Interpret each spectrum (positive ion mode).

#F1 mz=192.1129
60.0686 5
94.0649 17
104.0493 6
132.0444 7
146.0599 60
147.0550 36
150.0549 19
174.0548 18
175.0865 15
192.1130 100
Ion formula C10H14N3O+; adduct and structure open. (p = 0.96). Retention time: 0.5 min.
Peak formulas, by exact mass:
94.0649 = C6H8N+ (loss of C4H6N2O)
104.0493 = C7H6N+ (loss of C3H8N2O)
132.0444 = C8H6NO+ (loss of C2H8N2)
146.0599 = C9H8NO+ (loss of CH6N2)
147.0550 = C8H7N2O+ (loss of C2H7N)
175.0865 = C10H11N2O+ (loss of NH3)
192.1130 = precursor
Possible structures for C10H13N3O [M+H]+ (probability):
3-(2-hydrazinylethyl)-1H-indol-5-ol, NNCCc1c[nH]c2ccc(O)cc12: 24%
other: 76%

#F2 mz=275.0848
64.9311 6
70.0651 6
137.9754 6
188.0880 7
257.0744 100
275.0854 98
Ion formula C14H15N2O2S+; adduct and structure open. This ion alone may not settle the call. (p = 0.94). Retention time: 2.3 min.
Peak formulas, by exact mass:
70.0651 = C4H8N+
257.0744 = C14H13N2OS+ (loss of H2O)
275.0854 = precursor

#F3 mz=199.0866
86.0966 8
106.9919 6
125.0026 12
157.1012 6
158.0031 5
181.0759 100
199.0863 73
Ion C12H11N2O+, likely [M+H]+ of C12H10N2O; structure open. (p = 0.98). Retention time: 2.4 min.
Peak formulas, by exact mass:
181.0759 = C12H9N2+ (loss of H2O)
199.0863 = precursor
Possible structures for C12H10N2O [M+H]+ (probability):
OCc1nccc2c1[nH]c1ccccc12: 7%
9H-pyrido[3,4-b]indol-3-ylmethanol, OCc1cc2c(cn1)[nH]c1ccccc12: 5%
4-Nitrosodiphenylamine, O=Nc1ccc(Nc2ccccc2)cc1: 3%
other: 85%

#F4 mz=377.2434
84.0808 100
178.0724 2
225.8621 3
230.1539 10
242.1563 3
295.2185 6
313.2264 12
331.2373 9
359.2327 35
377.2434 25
Tentative composition C21H33N2O4+. (p = 0.76). Retention time: 3.2 min.
Peak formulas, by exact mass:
84.0808 = C5H10N+
230.1539 = C15H20NO+ (loss of C6H13NO3)
313.2264 = C20H29N2O+ (loss of CH2O2 + H2O)
331.2373 = C20H31N2O2+ (loss of CH2O2)
359.2327 = C21H31N2O3+ (loss of H2O)
377.2434 = precursor

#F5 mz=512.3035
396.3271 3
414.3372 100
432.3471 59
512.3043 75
Ion C27H46NO6S+, likely [M+H]+ of C27H45NO6S; structure open. (p = 0.92). Retention time: 3.2 min.
Peak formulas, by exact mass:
414.3372 = C27H44NO2+ (loss of H2O4S)
432.3471 = C27H46NO3+ (loss of SO3)
512.3043 = precursor
Possible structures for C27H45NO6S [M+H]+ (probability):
CC1CCC2N(C1)CC1C3CC4C(CC(O)C5CC(OS(=O)(=O)O)CCC54C)C3CCC1C2(C)O (in silico): 15%
other: 85%

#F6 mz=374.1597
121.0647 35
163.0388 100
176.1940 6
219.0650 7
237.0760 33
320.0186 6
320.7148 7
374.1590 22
Tentative composition C20H24NO6+. (p = 0.72). Retention time: 3.2 min.
Peak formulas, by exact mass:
121.0647 = C8H9O+
163.0388 = C9H7O3+
219.0650 = C12H11O4+ (loss of C8H13NO2)
237.0760 = C12H13O5+ (loss of C8H11NO)
374.1590 = precursor

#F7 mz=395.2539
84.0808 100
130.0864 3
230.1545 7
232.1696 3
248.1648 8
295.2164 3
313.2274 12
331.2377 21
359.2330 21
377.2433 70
Tentative composition C21H35N2O5+. (p = 0.62). Retention time: 3.3 min.
Peak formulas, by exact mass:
84.0808 = C5H10N+
230.1545 = C15H20NO+ (loss of C6H15NO4)
248.1648 = C15H22NO2+ (loss of C6H13NO3)
313.2274 = C20H29N2O+ (loss of CH6O4)
331.2377 = C20H31N2O2+ (loss of CH2O2 + H2O)
359.2330 = C21H31N2O3+ (loss of 2 H2O)
377.2433 = C21H33N2O4+ (loss of H2O)

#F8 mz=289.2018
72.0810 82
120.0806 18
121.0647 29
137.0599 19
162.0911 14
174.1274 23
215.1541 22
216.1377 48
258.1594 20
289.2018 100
Formula only (level 4): C16H24N4O, [M+H]+. Retention time: 3.6 min.
Peak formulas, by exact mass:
72.0810 = C4H10N+
120.0806 = C8H10N+ (loss of C8H15N3O)
121.0647 = C8H9O+ (loss of C8H16N4)
162.0911 = C10H12NO+ (loss of C6H13N3)
174.1274 = C12H16N+ (loss of C4H9N3O)
215.1541 = C14H19N2+ (loss of C2H6N2O)
216.1377 = C14H18NO+ (loss of C2H7N3)
258.1594 = C15H20N3O+ (loss of CH5N)
289.2018 = precursor

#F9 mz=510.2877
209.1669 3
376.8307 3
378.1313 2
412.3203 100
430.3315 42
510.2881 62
Ion formula C27H44NO6S+; adduct and structure open. (p = 0.94). Retention time: 3.6 min.
Peak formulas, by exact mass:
412.3203 = C27H42NO2+ (loss of H2O4S)
430.3315 = C27H44NO3+ (loss of SO3)
510.2881 = precursor

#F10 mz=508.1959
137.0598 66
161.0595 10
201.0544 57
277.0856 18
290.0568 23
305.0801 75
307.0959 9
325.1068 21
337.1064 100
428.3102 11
Ion formula C28H30NO8+; adduct and structure open. Class: 2-arylbenzofuran flavonoids. (p = 1.00). Retention time: 3.7 min.
Peak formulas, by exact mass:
137.0598 = C8H9O2+
161.0595 = C10H9O2+
201.0544 = C12H9O3+
277.0856 = C18H13O3+
290.0568 = C18H10O4+•
305.0801 = C19H13O4+
307.0959 = C19H15O4+
325.1068 = C19H17O5+ (loss of C9H13NO3)
337.1064 = C20H17O5+ (loss of C8H13NO3)

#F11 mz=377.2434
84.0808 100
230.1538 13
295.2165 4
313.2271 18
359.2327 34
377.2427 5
Tentative composition C21H33N2O4+. (p = 0.76). Retention time: 3.8 min.
Peak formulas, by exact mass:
84.0808 = C5H10N+
230.1538 = C15H20NO+ (loss of C6H13NO3)
313.2271 = C20H29N2O+ (loss of CH2O2 + H2O)
359.2327 = C21H31N2O3+ (loss of H2O)
377.2427 = precursor

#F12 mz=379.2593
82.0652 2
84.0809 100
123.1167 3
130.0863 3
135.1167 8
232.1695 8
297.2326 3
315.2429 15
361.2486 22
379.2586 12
Level 4: C21H34N2O4 | [M+H]+. Retention time: 4.0 min.
Peak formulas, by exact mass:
84.0809 = C5H10N+
135.1167 = C10H15+
232.1695 = C15H22NO+ (loss of C6H13NO3)
315.2429 = C20H31N2O+ (loss of CH2O2 + H2O)
361.2486 = C21H33N2O3+ (loss of H2O)
379.2586 = precursor

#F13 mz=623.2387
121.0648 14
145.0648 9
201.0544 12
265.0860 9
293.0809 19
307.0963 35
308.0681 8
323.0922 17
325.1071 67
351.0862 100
Ion C36H35N2O8+, likely [M+H]+ of C36H34N2O8; structure open. Class: 2-arylbenzofuran flavonoids. (p = 0.94). Retention time: 4.1 min.
Peak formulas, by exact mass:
121.0648 = C8H9O+
145.0648 = C10H9O+
201.0544 = C12H9O3+
265.0860 = C17H13O3+
293.0809 = C18H13O4+
307.0963 = C19H15O4+
323.0922 = C19H15O5+
325.1071 = C19H17O5+
351.0862 = C20H15O6+

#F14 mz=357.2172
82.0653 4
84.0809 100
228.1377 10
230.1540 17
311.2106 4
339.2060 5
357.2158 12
Ion formula C21H29N2O3+; adduct and structure open. (p = 0.99). Retention time: 4.1 min.
Peak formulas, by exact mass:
84.0809 = C5H10N+
228.1377 = C15H18NO+ (loss of C6H11NO2)
230.1540 = C15H20NO+ (loss of C6H9NO2)
339.2060 = C21H27N2O2+ (loss of H2O)
357.2158 = precursor

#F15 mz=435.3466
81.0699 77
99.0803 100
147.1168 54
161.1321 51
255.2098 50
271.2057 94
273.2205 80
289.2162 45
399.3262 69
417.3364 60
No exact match. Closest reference: 24-oxocholesterol (LMST01010133), CC(C)C(=O)CCC(C)C1CCC2C3CC=C4CC(O)CCC4(C)C3CCC12C ([M+H]+ 401.3414), shifted by +34.0055 (+H2O2). (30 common, 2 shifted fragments) That gives C27H46O4 ([M+H]+). Treat the relationship as a lead only. Retention time: 4.2 min.
Peak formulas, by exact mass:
81.0699 = C6H9+
147.1168 = C11H15+
161.1321 = C12H17+
273.2205 = C19H29O+ (loss of C8H18O3)
289.2162 = C19H29O2+ (loss of C8H18O2)
399.3262 = C27H43O2+ (loss of 2 H2O)
417.3364 = C27H45O3+ (loss of H2O)

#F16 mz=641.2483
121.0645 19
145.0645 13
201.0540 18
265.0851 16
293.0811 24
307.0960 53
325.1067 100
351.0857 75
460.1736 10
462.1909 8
Ion C36H37N2O9+, likely [M+H]+ of C36H36N2O9; structure open. Class: 2-arylbenzofuran flavonoids. (p = 0.99). Retention time: 4.2 min.
Peak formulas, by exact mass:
121.0645 = C8H9O+
145.0645 = C10H9O+
201.0540 = C12H9O3+
265.0851 = C17H13O3+
293.0811 = C18H13O4+
307.0960 = C19H15O4+
325.1067 = C19H17O5+
351.0857 = C20H15O6+
460.1736 = C24H28O9+•
462.1909 = C27H28NO6+ (loss of C9H9NO3)
Possible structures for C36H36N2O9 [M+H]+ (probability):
COc1cc(C2Oc3c(OC)cc(C=CC(=O)NCC(O)c4ccc(O)cc4)cc3C2C(=O)NCCc2ccc(O)cc2)ccc1O (in silico): 6%
COc1cc(C2Oc3c(OC)cc(C=CC(=O)NCCc4ccc(O)cc4)cc3C2C(=O)NCC(O)c2ccc(O)cc2)ccc1O (in silico): 6%
other: 88%

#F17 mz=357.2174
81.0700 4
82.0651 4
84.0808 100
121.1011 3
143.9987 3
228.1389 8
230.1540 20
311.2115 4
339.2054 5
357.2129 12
Ion formula C21H29N2O3+; adduct and structure open. (p = 0.99). Retention time: 4.5 min.
Peak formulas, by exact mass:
82.0651 = C5H8N+
84.0808 = C5H10N+
228.1389 = C15H18NO+ (loss of C6H11NO2)
230.1540 = C15H20NO+ (loss of C6H9NO2)
311.2115 = C20H27N2O+ (loss of CH2O2)
339.2054 = C21H27N2O2+ (loss of H2O)
357.2129 = precursor

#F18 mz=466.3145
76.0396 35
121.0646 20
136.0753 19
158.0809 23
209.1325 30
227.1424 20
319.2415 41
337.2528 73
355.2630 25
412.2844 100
[M+H]+ of C26H43NO6. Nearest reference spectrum glycocholic acid, CC(CCC(=O)NCC(=O)O)C1CCC2C3C(O)CC4CC(O)CCC4(C)C3CC(O)C12C; the fit is partial, so an isomer is as likely. Retention time: 4.5 min.
Peak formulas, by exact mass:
76.0396 = C2H6NO2+
158.0809 = C7H12NO3+
209.1325 = C16H17+
227.1424 = C16H19O+
319.2415 = C24H31+ (loss of C2H13NO6)
337.2528 = C24H33O+ (loss of C2H11NO5)
355.2630 = C24H35O2+ (loss of C2H9NO4)
412.2844 = C26H38NO3+ (loss of 3 H2O)

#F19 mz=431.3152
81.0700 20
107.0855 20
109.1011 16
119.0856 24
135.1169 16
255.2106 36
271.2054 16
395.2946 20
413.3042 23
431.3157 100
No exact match. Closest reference: Muricholic acid, CC(CCC(=O)O)C1CCC2C3C(O)C(O)C4CC(O)CCC4(C)C3CCC12C ([M+H-2H2O]+ 373.2737), shifted by +58.0419 (+C3H6O). 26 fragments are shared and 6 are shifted. Ion formula C27H43O4+. Treat the relationship as a lead only. Retention time: 4.6 min.
Peak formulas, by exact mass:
81.0700 = C6H9+
107.0855 = C8H11+
109.1011 = C8H13+
119.0856 = C9H11+
135.1169 = C10H15+
255.2106 = C19H27+ (loss of C8H16O4)
271.2054 = C19H27O+ (loss of C8H16O3)
395.2946 = C27H39O2+ (loss of 2 H2O)
413.3042 = C27H41O3+ (loss of H2O)
431.3157 = precursor

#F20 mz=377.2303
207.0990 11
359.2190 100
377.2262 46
Ion C20H34NaO5+, likely [M+Na]+ of C20H34O5; structure open. (p = 0.96). Retention time: 5.0 min.
Peak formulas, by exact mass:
207.0990 = C10H16NaO3+ (loss of C10H18O2)
359.2190 = C20H32NaO4+ (loss of H2O)
377.2262 = precursor

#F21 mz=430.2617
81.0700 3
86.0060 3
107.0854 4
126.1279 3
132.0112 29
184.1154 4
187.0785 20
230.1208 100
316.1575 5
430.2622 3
Formula only (level 4): ion C22H40NO5S+; adduct uncertain. Retention time: 5.1 min.
Peak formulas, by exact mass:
132.0112 = C4H6NO2S+
184.1154 = C10H18NS+
187.0785 = C9H15O2S+
230.1208 = C11H20NO2S+
316.1575 = C15H26NO4S+ (loss of C7H14O)
430.2622 = precursor

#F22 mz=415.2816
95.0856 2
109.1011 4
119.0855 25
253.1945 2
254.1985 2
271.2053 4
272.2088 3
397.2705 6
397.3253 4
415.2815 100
Ion C24H40NaO4+, likely [M+Na]+ of C24H40O4; structure open. (p = 0.98). Retention time: 5.4 min.
Peak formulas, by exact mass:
95.0856 = C7H11+
109.1011 = C8H13+
119.0855 = C9H11+
271.2053 = C19H27O+ (loss of C5H13NaO3)
397.2705 = C24H38NaO3+ (loss of H2O)
415.2815 = precursor
Possible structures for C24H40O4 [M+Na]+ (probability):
3-keto Petromyzonol, CC(CCCO)C1CCC2C3C(O)CC4CC(=O)CCC4(C)C3CC(O)C12C: 8%
Deoxycholic acid, CC(CCC(=O)O)C1CCC2C3CCC4CC(O)CCC4(C)C3CC(O)C12C: 4%
other: 88%

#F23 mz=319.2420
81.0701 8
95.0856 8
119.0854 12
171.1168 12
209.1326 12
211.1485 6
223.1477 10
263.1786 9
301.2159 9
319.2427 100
Ion formula C24H31+; adduct and structure open. (p = 0.90). Retention time: 5.5 min.
Peak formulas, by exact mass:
81.0701 = C6H9+
95.0856 = C7H11+
119.0854 = C9H11+
171.1168 = C13H15+ (loss of C11H16)
209.1326 = C16H17+ (loss of C8H14)
211.1485 = C16H19+ (loss of C8H12)
223.1477 = C17H19+ (loss of C7H12)
263.1786 = C20H23+ (loss of C4H8)
319.2427 = precursor

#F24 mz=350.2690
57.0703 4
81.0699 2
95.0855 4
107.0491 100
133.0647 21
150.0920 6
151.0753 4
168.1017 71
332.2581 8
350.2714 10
Ion C21H36NO3+, likely [M+H]+ of C21H35NO3; structure open. (p = 0.99). Retention time: 6.0 min.
Peak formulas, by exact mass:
57.0703 = C4H9+
107.0491 = C7H7O+
133.0647 = C9H9O+
150.0920 = C9H12NO+
151.0753 = C9H11O2+ (loss of C12H25NO)
168.1017 = C9H14NO2+ (loss of C12H22O)
332.2581 = C21H34NO2+ (loss of H2O)
350.2714 = precursor
Possible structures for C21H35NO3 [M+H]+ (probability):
CCCCCCCCCCCC(=O)NC(CO)Cc1ccc(O)cc1 (in silico): 23%
other: 77%

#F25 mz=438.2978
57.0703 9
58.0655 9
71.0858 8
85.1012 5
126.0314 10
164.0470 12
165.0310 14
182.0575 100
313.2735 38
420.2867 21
Ion C21H45NO6P+, likely [M+H]+ of C21H44NO6P; structure open. (p = 0.94). Retention time: 6.2 min.
Peak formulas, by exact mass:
57.0703 = C4H9+
58.0655 = C3H8N+
71.0858 = C5H11+
85.1012 = C6H13+
126.0314 = C2H9NO3P+
164.0470 = C5H11NO3P+
165.0310 = C5H10O4P+
182.0575 = C5H13NO4P+
313.2735 = C19H37O3+ (loss of C2H8NO3P)
420.2867 = C21H43NO5P+ (loss of H2O)

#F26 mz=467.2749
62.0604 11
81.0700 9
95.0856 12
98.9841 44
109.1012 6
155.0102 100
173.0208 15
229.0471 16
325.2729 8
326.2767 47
Ion C22H44O8P+, likely [M+H]+ of C22H43O8P; structure open. (p = 0.90). Retention time: 6.2 min.
Peak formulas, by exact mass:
81.0700 = C6H9+
95.0856 = C7H11+
98.9841 = H4O4P+
109.1012 = C8H13+
155.0102 = C3H8O5P+
173.0208 = C3H10O6P+
229.0471 = C6H14O7P+
325.2729 = C20H37O3+ (loss of C2H7O5P)

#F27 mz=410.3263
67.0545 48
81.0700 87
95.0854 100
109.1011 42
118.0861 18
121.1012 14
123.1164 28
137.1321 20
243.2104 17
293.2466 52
Ion formula C24H44NO4+; adduct and structure open. (p = 0.97). Retention time: 6.2 min.
Peak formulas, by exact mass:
67.0545 = C5H7+
81.0700 = C6H9+
95.0854 = C7H11+
109.1011 = C8H13+
123.1164 = C9H15+
137.1321 = C10H17+
293.2466 = C19H33O2+ (loss of C5H11NO2)

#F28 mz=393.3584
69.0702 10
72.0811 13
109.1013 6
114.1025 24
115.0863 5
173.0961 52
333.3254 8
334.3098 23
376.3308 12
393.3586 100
Ion C23H45N4O+, likely [M+H]+ of C23H44N4O; structure open. (p = 0.70). Retention time: 6.3 min.
Peak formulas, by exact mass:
69.0702 = C5H9+
72.0811 = C4H10N+
109.1013 = C8H13+
114.1025 = C5H12N3+
115.0863 = C5H11N2O+
173.0961 = C12H13O+
333.3254 = C22H41N2+ (loss of CH4N2O)
334.3098 = C22H40NO+ (loss of CH5N3)
376.3308 = C23H42N3O+ (loss of NH3)
393.3586 = precursor

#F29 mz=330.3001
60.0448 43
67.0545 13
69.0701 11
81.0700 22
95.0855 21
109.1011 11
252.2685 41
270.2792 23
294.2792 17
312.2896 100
Ion C19H40NO3+, likely [M+H]+ of C19H39NO3; structure open. (p = 0.97). Retention time: 6.7 min.
Peak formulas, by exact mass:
60.0448 = C2H6NO+
67.0545 = C5H7+
69.0701 = C5H9+
81.0700 = C6H9+
95.0855 = C7H11+
109.1011 = C8H13+
252.2685 = C17H34N+ (loss of C2H6O3)
270.2792 = C17H36NO+ (loss of C2H4O2)
294.2792 = C19H36NO+ (loss of 2 H2O)
312.2896 = C19H38NO2+ (loss of H2O)

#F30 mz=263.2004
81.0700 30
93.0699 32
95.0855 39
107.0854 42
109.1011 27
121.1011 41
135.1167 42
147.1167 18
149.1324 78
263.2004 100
Level 3: related to the [M+H-H2O]+ ion of 4-hydroxy-6-[2-(2-methyl-1,2,4a,5,6,7,8,8a-octahydronaphthalen-1-yl)ethyl]oxan-2-one, CC1C=CC2CCCCC2C1CCC1CC(O)CC(=O)O1, with -C (-12.0000 Da). (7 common, 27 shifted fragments) Ion formula C17H27O2+. The link is tentative. Retention time: 6.8 min.
Peak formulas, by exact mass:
81.0700 = C6H9+ (loss of C11H18O2)
93.0699 = C7H9+ (loss of C10H18O2)
95.0855 = C7H11+ (loss of C10H16O2)
107.0854 = C8H11+ (loss of C9H16O2)
109.1011 = C8H13+ (loss of C9H14O2)
135.1167 = C10H15+ (loss of C7H12O2)
147.1167 = C11H15+ (loss of C6H12O2)
149.1324 = C11H17+ (loss of C6H10O2)
263.2004 = precursor

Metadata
Source given for the study: environmental samples
Mass spectrometer: Q Exactive
Preparation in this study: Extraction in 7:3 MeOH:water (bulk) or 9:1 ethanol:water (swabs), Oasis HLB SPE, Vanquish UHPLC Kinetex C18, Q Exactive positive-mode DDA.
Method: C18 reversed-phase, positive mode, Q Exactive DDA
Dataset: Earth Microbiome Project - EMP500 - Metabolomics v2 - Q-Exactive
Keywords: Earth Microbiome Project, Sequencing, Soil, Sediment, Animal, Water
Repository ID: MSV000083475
